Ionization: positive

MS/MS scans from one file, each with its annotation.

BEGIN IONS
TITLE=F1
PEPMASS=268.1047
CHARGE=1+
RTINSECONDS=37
92.025 1
94.041 1
119.036 16 C5H3N4+
136.063 100 C7H8N2O+•
268.107 6 precursor
END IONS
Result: C10H14N5O4+; most likely C10H13N5O4 as [M+H]+. No structure assigned. Class: Purine nucleosides. (p = 1.00).
Chance of each structure for C10H13N5O4 [M+H]+: Adenosine, Nc1ncnc2c1ncn2C1OC(CO)C(O)C1O: 30%; Nc1ncnc2c1ncn2C(CO)OC(C=O)CO: 5%; 4-(6-aminopurin-9-yl)-2-(hydroxymethyl)oxolane-3,4-diol, Nc1ncnc2c1ncn2C1(O)COC(CO)C1O: 5%; 2-(hydroxymethyl)-5-(2-imino-1H-purin-9-yl)oxolane-3,4-diol, N=c1nc2c(c[nH]1)ncn2C1OC(CO)C(O)C1O: 3%; something else: 57%

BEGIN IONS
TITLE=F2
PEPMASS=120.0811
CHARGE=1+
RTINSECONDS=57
50.015 20 C4H2+•
51.023 47 C4H3+ loss of C4H7N
65.039 11 C5H5+ loss of C3H5N
77.039 81 C6H5+ loss of C2H5N
91.054 30 C7H7+ loss of CH3N
103.055 79 C8H7+ loss of NH3
120.082 100 precursor
END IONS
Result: Ion formula C8H10N+; adduct and structure open. Class: Benzene and substituted derivatives. May be an in-source fragment. (p = 1.00)

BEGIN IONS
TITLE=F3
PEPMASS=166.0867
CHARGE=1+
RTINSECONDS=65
50.016 2
51.024 9 C4H3+
77.039 28 C6H5+ phenyl
79.055 3
91.055 8 C7H7+ benzyl/tropylium
93.070 3
103.055 30 C8H7+ loss of CH5NO2
105.045 2
120.082 100 C8H10N+ phenylalanine immonium
166.087 3 precursor
END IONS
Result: [M+H]+ of C9H11NO2: Phenylalanine, NC(Cc1ccccc1)C(=O)O. Class: Carboxylic acids and derivatives. (p = 0.93).
Chance of each structure for C9H11NO2 [M+H]+: Phenylalanine, NC(Cc1ccccc1)C(=O)O: 93%; something else: 7%

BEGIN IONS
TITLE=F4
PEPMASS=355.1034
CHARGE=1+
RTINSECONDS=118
77.039 1 C6H5+
89.039 14 C7H5+
107.049 2 C7H7O+
117.033 20 C8H5O+
135.044 28 C8H7O2+
145.029 22 C9H5O2+
163.039 100 C9H7O3+
164.071 1
END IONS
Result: [M+H]+, C16H18O9, O=C(C=Cc1ccc(O)c(O)c1)OC1CC(O)(C(=O)O)CC(O)C1O, Chlorogenic Acid [level 2] The isomer Cryptochlorogenic acid (O=C(C=Cc1ccc(O)c(O)c1)OC1C(O)CC(O)(C(=O)O)CC1O) fits about as well. Belongs to Organic oxygen compounds > Organooxygen compounds.

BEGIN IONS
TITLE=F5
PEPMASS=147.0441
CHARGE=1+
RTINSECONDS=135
65.038 68 C5H5+ loss of C4H2O2
91.054 100 C7H7+ loss of C2O2
119.049 75 C8H7O+ loss of CO
147.044 51 precursor
END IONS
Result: Ion formula C9H7O2+; adduct and structure open. (p = 1.00)

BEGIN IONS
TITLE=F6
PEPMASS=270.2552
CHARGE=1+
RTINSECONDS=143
70.065 23 C4H8N+
84.081 10 C5H10N+
98.096 10 C6H12N+
112.076 9 C6H10NO+
114.092 24 C6H12NO+
114.126 10
140.143 7 C9H18N+
143.118 7 C7H15N2O+
157.134 61 C8H17N2O+
270.255 100 precursor
END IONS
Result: C15H32N3O+ fits the precursor and fragments; [M+H]+ of C15H31N3O. Structure not assigned.

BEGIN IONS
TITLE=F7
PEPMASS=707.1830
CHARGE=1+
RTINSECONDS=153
221.060 5 C15H9O2+
249.055 6 C16H9O3+
251.071 5 C16H11O3+
267.066 5 C16H11O4+
269.081 6 C16H13O4+
277.050 3
295.061 100 C17H11O5+
313.072 11 C17H13O6+
487.125 3
515.119 9 C25H23O12+
END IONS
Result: C32H35O18+; most likely C32H34O18 as [M+H]+. No structure assigned. Class: Aryltetralin lignans. (p = 0.81).
Chance of each structure for C32H34O18 [M+H]+: O=C(OC1CC(O)(C(=O)O)CC(O)C1O)C1=Cc2cc(O)c(O)cc2C(c2ccc(O)c(O)c2)C1C(=O)OC1CC(O)(C(=O)O)CC(O)C1O: 50%; O=C(C=Cc1cc(O)c2c(c1)C(c1ccc(O)c(O)c1)C(C(=O)OC1CC(O)(C(=O)O)CC(O)C1O)O2)OC1CC(O)(C(=O)O)CC(O)C1O: 4%; O=C(C=Cc1ccc(O)c2c1C(C(=O)OC1CC(O)(C(=O)O)CC(O)C1O)C(c1ccc(O)c(O)c1)O2)OC1CC(O)(C(=O)O)CC(O)C1O: 4%; O=C(C=Cc1cc(O)c2c(c1)C(C(=O)OC1CC(O)(C(=O)O)CC(O)C1O)C(c1ccc(O)c(O)c1)O2)OC1CC(O)(C(=O)O)CC(O)C1O: 3%; something else: 39%

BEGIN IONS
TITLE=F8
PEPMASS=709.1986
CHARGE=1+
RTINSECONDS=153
135.043 6
145.027 8
163.039 100 C9H7O3+
297.073 11
325.070 8 C18H13O6+
355.102 11 C16H19O9+
447.112 7
499.122 18 C25H23O11+
517.133 9 C25H25O12+
709.196 8 precursor
END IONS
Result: C32H37O18+; most likely C32H36O18 as [M+H]+. No structure assigned. (p = 0.95)

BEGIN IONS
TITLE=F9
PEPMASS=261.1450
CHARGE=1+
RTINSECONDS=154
56.050 18 C3H6N+
69.070 7
84.045 98 C4H6NO+
86.097 100 C5H12N+
130.050 17 C5H8NO3+
132.102 47 C6H14NO2+
170.118 13 C9H16NO2+ loss of C2H5NO3
198.113 45 C10H16NO3+ loss of CH5NO2
244.119 24 C11H18NO5+ loss of NH3
261.145 28 precursor
END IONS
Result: [M+H]+, C11H20N2O5, CC(C)CC(NC(=O)CCC(N)C(=O)O)C(=O)O, gamma-Glutamylleucine [level 2] Regioisomers cannot be ruled out by MS2. Belongs to Organic acids and derivatives / Carboxylic acids and derivatives.

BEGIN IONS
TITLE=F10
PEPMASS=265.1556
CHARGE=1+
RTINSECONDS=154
51.023 3
77.039 28 C6H5+
105.034 91 C7H5O+
125.107 4
126.091 6 C7H12NO+
134.060 5 C8H8NO+
162.092 100 C10H12NO+
247.145 3
248.129 2
265.156 31 precursor
END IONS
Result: C14H21N2O3+; most likely C14H20N2O3 as [M+H]+. No structure assigned. (p = 0.96)

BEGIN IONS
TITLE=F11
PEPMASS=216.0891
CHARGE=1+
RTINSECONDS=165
53.039 28 C4H5+
81.034 100 C5H5O+ from *Cc1ccco1
119.036 5
136.062 4 C5H6N5+ protonated adenine
148.062 28 C6H6N5+ from *CNc1[nH]cnc2ncnc1-2
173.070 3
188.094 6 C9H10N5+ loss of CO
216.090 37 precursor
END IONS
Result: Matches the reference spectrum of kinetin. Formula C10H9N5O, ion [M+H]+, structure c1coc(CNc2[nH]cnc3ncnc2-3)c1. Class: Organoheterocyclic compounds > Imidazopyrimidines.

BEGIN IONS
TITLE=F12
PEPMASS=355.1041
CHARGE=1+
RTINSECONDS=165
89.039 9 C7H5+
107.049 1 C7H7O+
117.034 12 C8H5O+
135.045 17 C8H7O2+
145.029 14 C9H5O2+
163.042 100
END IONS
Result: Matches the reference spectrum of Chlorogenic Acid. Formula C16H18O9, ion [M+H]+, structure O=C(C=Cc1ccc(O)c(O)c1)OC1CC(O)(C(=O)O)CC(O)C1O. The spectrum does not separate it from Cryptochlorogenic acid (O=C(C=Cc1ccc(O)c(O)c1)OC1C(O)CC(O)(C(=O)O)CC1O). Class: Organooxygen compounds.

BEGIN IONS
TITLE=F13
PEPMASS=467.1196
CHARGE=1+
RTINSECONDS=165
123.044 22 C7H7O2+
149.024 45 C8H5O3+
153.019 54 C7H5O4+
195.029 16 C9H7O5+
213.056 13 C13H9O3+
231.066 58 C13H11O4+
241.050 9 C14H9O4+
259.061 70 C14H11O5+
287.056 29 C15H11O6+
305.068 100 C15H13O7+
END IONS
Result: Putatively Taxifolin 7-glucoside (C21H22O12, [M+H]+): O=C1c2c(O)cc(OC3OC(CO)C(O)C(O)C3O)cc2OC(c2ccc(O)c(O)c2)C1O Could also be Taxifolin-3-glucoside (O=C1c2c(O)cc(O)cc2OC(c2ccc(O)c(O)c2)C1OC1OC(CO)C(O)C(O)C1O). Class: Flavonoids.

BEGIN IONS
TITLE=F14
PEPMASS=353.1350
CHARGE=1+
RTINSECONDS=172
214.087 17 C13H12NO2+
229.097 17 C13H13N2O2+
245.093 20 C13H13N2O3+
260.093 21 C14H14NO4+ loss of C2H7NO3
271.109 18 C15H15N2O3+ loss of CH6O4
272.092 23 C15H14NO4+ loss of CH7NO3
287.104 17 C15H15N2O4+ loss of CH6O3
290.104 100 C15H16NO5+ loss of CH5NO2
318.099 19 C16H16NO6+ loss of H2O + NH3
336.109 51 C16H18NO7+ loss of NH3
END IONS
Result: Ion formula C16H21N2O7+; adduct and structure open. (p = 0.99)

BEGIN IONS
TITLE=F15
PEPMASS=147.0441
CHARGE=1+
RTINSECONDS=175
65.038 63 C5H5+ loss of C4H2O2
91.054 100 C7H7+ loss of C2O2
119.049 75 C8H7O+ loss of CO
147.044 47 precursor
END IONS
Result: Ion formula C9H7O2+; adduct and structure open. (p = 1.00)

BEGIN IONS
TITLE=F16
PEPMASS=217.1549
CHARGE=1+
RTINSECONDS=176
56.049 18 C3H6N+
71.085 13
84.045 83 C4H6NO+
85.028 4 C4H5O2+
88.112 43 C5H14N+
130.050 28 C5H8NO3+ loss of C5H13N
171.149 16 C9H19N2O+ loss of CH2O2
200.129 100 C10H18NO3+ loss of NH3
217.156 22 precursor
END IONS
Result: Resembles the [M+H]+ spectrum of Theanine (CCNC(=O)CCC(N)C(=O)O, m/z 175.1077); the precursor differs by +C3H6. Likely C10H20N2O3, observed as [M+H]+. The formula is firmer than the structure.

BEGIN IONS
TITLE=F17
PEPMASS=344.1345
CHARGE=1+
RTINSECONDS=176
117.034 35 C8H5O+
119.049 26 C8H7O+
145.029 68 C9H5O2+
147.045 100 C9H7O2+
164.071 23 C9H10NO2+
165.055 31 C9H9O3+
177.055 91 C10H9O3+
END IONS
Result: Tentative composition C15H22NO8+. (p = 0.88)

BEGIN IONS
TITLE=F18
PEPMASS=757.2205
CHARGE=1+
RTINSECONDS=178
325.071 23 C18H13O6+
337.071 20 C19H13O6+
379.083 23 C21H15O7+
457.114 22 C23H21O10+
541.135 19
619.168 53 C29H31O15+
637.178 19 C29H33O16+
721.199 27 C33H37O18+ loss of 2 H2O
739.211 50 C33H39O19+ loss of H2O
757.222 100 precursor
END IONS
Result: Ion formula C33H41O20+; adduct and structure open. (p = 0.99)

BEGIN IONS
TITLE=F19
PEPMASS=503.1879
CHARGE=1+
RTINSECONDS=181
161.071 4 C9H9N2O+
189.066 4 C10H9N2O2+
191.082 5 C10H11N2O2+
207.077 79 C10H11N2O3+
323.124 46 C15H19N2O6+
341.136 100 C15H21N2O7+
503.188 10 precursor
END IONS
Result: C21H31N2O12+; most likely C21H30N2O12 as [M+H]+. No structure assigned. (p = 0.92)

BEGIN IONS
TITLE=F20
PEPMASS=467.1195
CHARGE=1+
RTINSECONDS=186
123.044 17 C7H7O2+
149.023 43 C8H5O3+
153.019 100 C7H5O4+
167.035 10 C8H7O4+
195.029 24 C9H7O5+
213.055 12 C13H9O3+
231.066 50 C13H11O4+
259.061 56 C14H11O5+
287.056 27 C15H11O6+
305.067 79 C15H13O7+
END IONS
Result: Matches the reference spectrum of Taxifolin 7-glucoside. Formula C21H22O12, ion [M+H]+, structure O=C1c2c(O)cc(OC3OC(CO)C(O)C(O)C3O)cc2OC(c2ccc(O)c(O)c2)C1O. Regioisomers cannot be ruled out by MS2. (Flavonoids)

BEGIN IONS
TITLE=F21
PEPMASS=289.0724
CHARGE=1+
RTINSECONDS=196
107.049 45 C7H7O+
115.053 7
121.029 13 C7H5O2+
149.024 55 C8H5O3+
153.018 100 C7H5O4+
197.061 10 C13H9O2+ loss of C2H4O4
215.071 85 C13H11O3+ loss of C2H2O3
243.066 47 C14H11O4+ loss of CH2O2
271.061 19 C15H11O5+ loss of H2O
289.071 23 precursor
END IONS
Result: C15H12O6, seen as [M+H]+. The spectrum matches Dihydrokaempferol, O=C1c2c(O)cc(O)cc2OC(c2ccc(O)cc2)C1O (MSI level 2). Compound class: Phenylpropanoids and polyketides / Flavonoids.

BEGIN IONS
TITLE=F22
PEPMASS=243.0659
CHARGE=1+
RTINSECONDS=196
65.039 6 C5H5+
107.049 8 C7H7O+
115.054 21 C9H7+
121.028 20 C7H5O2+
141.070 15 C11H9+
149.023 60 C8H5O3+ loss of C6H6O
169.066 10
197.060 16 C13H9O2+ loss of CH2O2
215.070 100 C13H11O3+ loss of CO
243.065 46 precursor
END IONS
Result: Ion formula C14H11O4+; adduct and structure open. May be an in-source fragment. (p = 1.00) Co-elutes with F21, which gives this ion as a fragment: possibly formed in the source.

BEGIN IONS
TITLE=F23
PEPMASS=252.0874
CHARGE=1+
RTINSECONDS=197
65.039 10
70.029 5 C3H4NO+
74.024 15 C2H4NO2+
88.040 18 C3H6NO2+
91.055 100 C7H7+ benzyl/tropylium
116.034 8 C4H6NO3+
134.045 30 C4H8NO4+ from *NC(CC(=O)O)C(=O)O
234.077 3 C12H12NO4+ loss of H2O
252.088 3 precursor
END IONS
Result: Level 2: Phenylacetylaspartic acid | C12H13NO5 | [M+H]+ | C(CC(=O)O)(NC(=O)Cc1ccccc1)C(=O)O. (Organic acids and derivatives > Carboxylic acids and derivatives)

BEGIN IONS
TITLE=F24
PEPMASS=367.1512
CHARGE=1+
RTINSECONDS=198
200.072 18 C12H10NO2+
229.098 34 C13H13N2O2+
243.114 24 C14H15N2O2+
245.093 34 C13H13N2O3+
271.109 100 C15H15N2O3+ loss of C2H8O4
281.094 19 C16H13N2O3+ loss of CH10O4
287.104 40 C15H15N2O4+ loss of C2H8O3
299.104 33 C16H15N2O4+ loss of CH8O3
317.114 35 C16H17N2O5+ loss of CH6O2
335.126 72 C16H19N2O6+ loss of CH4O
END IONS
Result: C17H23N2O7+; most likely C17H22N2O7 as [M+H]+. No structure assigned. (p = 0.95)

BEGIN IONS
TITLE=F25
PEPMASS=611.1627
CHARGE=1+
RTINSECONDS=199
311.057 23
341.068 45 C18H13O7+
353.068 31 C19H13O7+
395.079 34
425.089 25
473.110 67 C23H21O11+
491.120 22 C23H23O12+
575.143 29 C27H27O14+ loss of 2 H2O
593.154 52 C27H29O15+ loss of H2O
611.165 100 precursor
END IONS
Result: Ion formula C27H31O16+; adduct and structure open. (p = 1.00)

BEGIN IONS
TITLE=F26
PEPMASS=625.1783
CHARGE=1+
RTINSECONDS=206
313.076 77 C10H17O11+
339.092 22 C12H19O11+
343.087 100 C11H19O12+
353.107 16 C13H21O11+
367.087 50 C13H19O12+
397.098 21 C14H21O13+
409.098 29 C15H21O13+
427.109 34 C15H23O14+
445.120 51 C15H25O15+
625.187 44
END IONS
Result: Ion formula C28H33O16+; adduct and structure open. Class: Flavonoids. (p = 1.00)

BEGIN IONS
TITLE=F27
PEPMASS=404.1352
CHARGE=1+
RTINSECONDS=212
104.071 6
107.048 4
123.007 5
139.039 18 C7H7O3+
165.019 91 C8H5O4+
179.034 8 C9H7O4+
195.028 5 C9H7O5+
255.066 5 C15H11O4+
301.073 100 C16H13O6+
404.134 9 precursor
END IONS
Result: The ion is best explained as C20H22NO8+.

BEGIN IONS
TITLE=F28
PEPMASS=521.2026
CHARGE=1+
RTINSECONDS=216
103.054 25 C8H7+
131.049 100 C9H7O+
133.065 10 C9H9O+
137.059 6 C8H9O2+
161.060 31 C10H9O2+
163.076 36 C10H11O2+
END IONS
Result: Ion formula C26H33O11+; adduct and structure open. (p = 1.00)

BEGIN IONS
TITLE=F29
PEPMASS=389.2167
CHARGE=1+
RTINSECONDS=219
107.085 7
121.100 9
125.096 40 C8H13O+
149.096 57 C10H13O+
151.111 13 C10H15O+
153.090 20 C9H13O2+
163.149 7 C12H19+
191.143 26 C13H19O+
209.155 100 C13H21O2+
227.165 13 C13H23O3+
END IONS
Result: C19H33O8+; most likely C19H32O8 as [M+H]+. No structure assigned. Class: Fatty Acyls. (p = 0.79)

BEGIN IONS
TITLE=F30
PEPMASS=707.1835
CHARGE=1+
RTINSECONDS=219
221.060 3
249.055 6 C16H9O3+
277.050 7 C17H9O4+
279.066 3
295.061 30 C17H11O5+
305.045 3
323.056 100 C18H11O6+
341.065 3
497.109 6 C25H21O11+
515.120 9 C25H23O12+
END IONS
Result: C32H35O18+; most likely C32H34O18 as [M+H]+. No structure assigned. (p = 0.95)
